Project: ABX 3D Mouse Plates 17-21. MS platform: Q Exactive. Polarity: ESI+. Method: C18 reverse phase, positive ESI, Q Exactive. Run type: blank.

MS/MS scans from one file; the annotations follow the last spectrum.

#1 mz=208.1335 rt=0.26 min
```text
58.0658 0.11 (C3H8N+)
60.0812 0.05 (C3H10N+)
107.0494 0.14 (C7H7O+)
135.0232 0.04
146.1178 0.05
149.0118 0.04
149.0600 1.00 (C9H9O2+ (C3H9N lost))
185.9279 0.06
203.9388 0.05
208.1336 0.48 (C12H18NO2+ precursor)
```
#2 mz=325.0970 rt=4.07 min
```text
67.0346 0.06
108.0444 0.34 (C6H6NO+)
117.0492 0.06
141.0417 0.06
142.0614 0.31 (C5H8N3O2+)
156.0114 1.00 (C6H6NO2S+)
170.0927 0.28 (C7H12N3O2+)
202.2441 0.06
325.0972 0.41 (C13H17N4O4S+ precursor)
```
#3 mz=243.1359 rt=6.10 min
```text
51.0427 0.04
57.0706 0.22 (C4H9+)
71.0862 0.07 (C5H11+)
85.1015 0.08 (C6H13+)
220.9074 0.07
238.8791 0.07
240.0162 0.06
243.1364 1.00 (C14H20NaO2+ precursor)
```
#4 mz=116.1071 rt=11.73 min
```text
60.0561 0.09
70.0655 0.11 (C4H8N+ (C2H6O lost))
72.0560 0.33
72.0812 0.10 (C4H10N+ (C2H4O lost))
74.0604 0.13 (C3H8NO+ (C3H6 lost))
74.0968 0.43 (C4H12N+ (C2H2O lost))
74.9379 0.11
81.0701 0.15 (C6H9+ (H2O + NH3 lost))
98.0715 0.44
98.0966 1.00 (C6H12N+ (H2O lost))
116.1072 0.45 (C6H14NO+ precursor)
```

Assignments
1 (208.1335): The ion is C12H18NO2+.
Chance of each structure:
- C[N+](C)(C)Cc1ccc(CC(=O)O)cc1 as [M]+ (in silico), p=0.10
- Phenylalanine betaine, C[N+](C)(C)C(Cc1ccccc1)C(=O)[O-] as [M]+, p=0.05
- not listed, p=0.85
2 (325.0970): Likely formula C13H16N4O4S ([M+H]+, ion C13H17N4O4S+). Likely class: Benzene and substituted derivatives.
Chance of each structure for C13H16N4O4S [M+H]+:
- CCOc1nc(NS(=O)(=O)c2ccc(N)cc2)cc(OC)n1 (in silico), p=0.09
- CCOc1cc(NS(=O)(=O)c2ccc(N)cc2)nc(OC)n1 (in silico), p=0.05
- CCOc1cc(OC)nc(NS(=O)(=O)c2ccc(N)cc2)n1 (in silico), p=0.03
- not listed, p=0.83
3 (243.1359): The ion is C14H20NaO2+. Another ion of the same compound would help confirm this.
4 (116.1071): The ion is C6H14NO+.
